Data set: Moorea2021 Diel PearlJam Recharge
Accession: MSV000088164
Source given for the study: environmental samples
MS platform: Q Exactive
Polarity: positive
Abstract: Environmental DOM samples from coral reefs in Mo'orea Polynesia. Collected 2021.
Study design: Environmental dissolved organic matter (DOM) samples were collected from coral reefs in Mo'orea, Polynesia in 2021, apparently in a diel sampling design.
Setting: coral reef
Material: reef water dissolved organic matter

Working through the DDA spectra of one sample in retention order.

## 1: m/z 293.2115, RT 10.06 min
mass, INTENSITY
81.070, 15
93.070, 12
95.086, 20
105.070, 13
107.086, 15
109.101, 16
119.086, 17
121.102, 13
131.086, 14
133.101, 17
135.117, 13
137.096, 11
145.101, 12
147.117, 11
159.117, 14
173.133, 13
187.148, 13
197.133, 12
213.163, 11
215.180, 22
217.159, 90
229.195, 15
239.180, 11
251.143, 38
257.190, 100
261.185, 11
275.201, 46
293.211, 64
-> Composition C18H29O3+; not identified further.
Fragment ions: m/z 293.211 C18H29O3+ (precursor); m/z 275.201 C18H27O2+ (loss of H2O); m/z 261.185 C17H25O2+ (loss of CH4O); m/z 257.190 C18H25O+ (loss of 2 H2O); m/z 239.180 C18H23+ (loss of 3 H2O); m/z 229.195 C17H25+ (loss of CH2O2 + H2O); m/z 217.159 C15H21O+ (loss of C3H8O2); m/z 215.180 C16H23+ (loss of C2H6O3); m/z 213.163 C16H21+ (loss of C2H8O3); m/z 197.133 C15H17+ (loss of C3H12O3); m/z 187.148 C14H19+; m/z 173.133 C13H17+; m/z 159.117 C12H15+; m/z 147.117 C11H15+; m/z 145.101 C11H13+; m/z 137.096 C9H13O+; m/z 135.117 C10H15+; m/z 133.101 C10H13+; m/z 131.086 C10H11+; m/z 121.102 C9H13+; m/z 119.086 C9H11+; m/z 109.101 C8H13+; m/z 107.086 C8H11+; m/z 105.070 C8H9+; m/z 95.086 C7H11+; m/z 93.070 C7H9+; m/z 81.070 C6H9+

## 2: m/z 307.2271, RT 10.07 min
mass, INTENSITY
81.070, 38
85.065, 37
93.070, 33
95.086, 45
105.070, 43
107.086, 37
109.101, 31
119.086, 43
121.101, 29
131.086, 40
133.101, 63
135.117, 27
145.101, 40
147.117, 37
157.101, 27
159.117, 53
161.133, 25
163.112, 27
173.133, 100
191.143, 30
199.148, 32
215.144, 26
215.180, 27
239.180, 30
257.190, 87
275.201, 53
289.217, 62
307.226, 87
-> Composition C19H31O3+; not identified further.
Fragment ions: m/z 307.226 C19H31O3+ (precursor); m/z 289.217 C19H29O2+ (loss of H2O); m/z 275.201 C18H27O2+ (loss of CH4O); m/z 257.190 C18H25O+ (loss of CH6O2); m/z 239.180 C18H23+ (loss of CH8O3); m/z 215.180 C16H23+ (loss of C3H8O3); m/z 191.143 C13H19O+; m/z 173.133 C13H17+; m/z 163.112 C11H15O+; m/z 161.133 C12H17+; m/z 159.117 C12H15+; m/z 157.101 C12H13+; m/z 147.117 C11H15+; m/z 145.101 C11H13+; m/z 135.117 C10H15+; m/z 133.101 C10H13+; m/z 131.086 C10H11+; m/z 121.101 C9H13+; m/z 119.086 C9H11+; m/z 109.101 C8H13+; m/z 107.086 C8H11+; m/z 105.070 C8H9+; m/z 95.086 C7H11+; m/z 93.070 C7H9+; m/z 85.065 C5H9O+; m/z 81.070 C6H9+

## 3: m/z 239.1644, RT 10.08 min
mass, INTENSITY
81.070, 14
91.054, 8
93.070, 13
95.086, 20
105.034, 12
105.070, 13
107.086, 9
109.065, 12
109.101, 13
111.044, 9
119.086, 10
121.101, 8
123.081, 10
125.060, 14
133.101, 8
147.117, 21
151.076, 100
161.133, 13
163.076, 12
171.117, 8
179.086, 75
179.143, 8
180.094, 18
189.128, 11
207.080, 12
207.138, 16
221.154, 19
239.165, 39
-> Composition C14H23O3+; not identified further.
Fragment ions: m/z 239.165 C14H23O3+ (precursor); m/z 221.154 C14H21O2+ (loss of H2O); m/z 207.138 C13H19O2+ (loss of CH4O); m/z 189.128 C13H17O+ (loss of CH6O2); m/z 179.143 C12H19O+ (loss of C2H4O2); m/z 171.117 C13H15+ (loss of CH8O3); m/z 161.133 C12H17+ (loss of C2H6O3); m/z 151.076 C9H11O2+ (loss of C5H12O); m/z 147.117 C11H15+ (loss of C3H8O3); m/z 133.101 C10H13+; m/z 125.060 C7H9O2+; m/z 123.081 C8H11O+; m/z 121.101 C9H13+; m/z 119.086 C9H11+; m/z 111.044 C6H7O2+; m/z 109.101 C8H13+; m/z 109.065 C7H9O+; m/z 107.086 C8H11+; m/z 105.070 C8H9+; m/z 105.034 C7H5O+; m/z 95.086 C7H11+; m/z 93.070 C7H9+; m/z 91.054 C7H7+; m/z 81.070 C6H9+

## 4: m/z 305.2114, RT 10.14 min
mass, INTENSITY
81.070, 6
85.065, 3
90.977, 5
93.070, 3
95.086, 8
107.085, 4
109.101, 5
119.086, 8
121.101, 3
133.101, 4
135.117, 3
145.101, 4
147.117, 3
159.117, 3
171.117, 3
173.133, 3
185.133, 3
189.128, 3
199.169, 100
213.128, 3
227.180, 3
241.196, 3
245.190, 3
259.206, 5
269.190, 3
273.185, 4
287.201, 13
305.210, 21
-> Composition C19H29O3+; not identified further.
Fragment ions: m/z 305.210 C19H29O3+ (precursor); m/z 287.201 C19H27O2+ (loss of H2O); m/z 273.185 C18H25O2+ (loss of CH4O); m/z 259.206 C18H27O+ (loss of CH2O2); m/z 199.169 C12H23O2+; m/z 119.086 C9H11+; m/z 109.101 C8H13+; m/z 95.086 C7H11+; m/z 81.070 C6H9+

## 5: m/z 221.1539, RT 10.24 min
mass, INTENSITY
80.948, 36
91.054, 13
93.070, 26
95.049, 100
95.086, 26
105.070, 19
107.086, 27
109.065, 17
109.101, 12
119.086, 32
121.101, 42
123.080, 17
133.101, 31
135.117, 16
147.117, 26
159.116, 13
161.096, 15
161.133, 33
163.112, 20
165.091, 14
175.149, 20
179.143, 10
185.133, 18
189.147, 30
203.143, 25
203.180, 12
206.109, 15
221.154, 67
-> Composition C14H21O2+; not identified further.
Fragment ions: m/z 221.154 C14H21O2+ (precursor); m/z 203.143 C14H19O+ (loss of H2O); m/z 185.133 C14H17+ (loss of 2 H2O); m/z 179.143 C12H19O+ (loss of C2H2O); m/z 175.149 C13H19+ (loss of CH2O2); m/z 165.091 C10H13O2+ (loss of C4H8); m/z 163.112 C11H15O+ (loss of C3H6O); m/z 161.133 C12H17+ (loss of C2H4O2); m/z 161.096 C11H13O+ (loss of C3H8O); m/z 159.116 C12H15+ (loss of C2H6O2); m/z 147.117 C11H15+ (loss of C3H6O2); m/z 135.117 C10H15+ (loss of C4H6O2); m/z 133.101 C10H13+ (loss of C4H8O2); m/z 123.080 C8H11O+ (loss of C6H10O); m/z 121.101 C9H13+; m/z 119.086 C9H11+; m/z 109.101 C8H13+; m/z 109.065 C7H9O+; m/z 107.086 C8H11+; m/z 105.070 C8H9+; m/z 95.086 C7H11+; m/z 95.049 C6H7O+; m/z 93.070 C7H9+; m/z 91.054 C7H7+
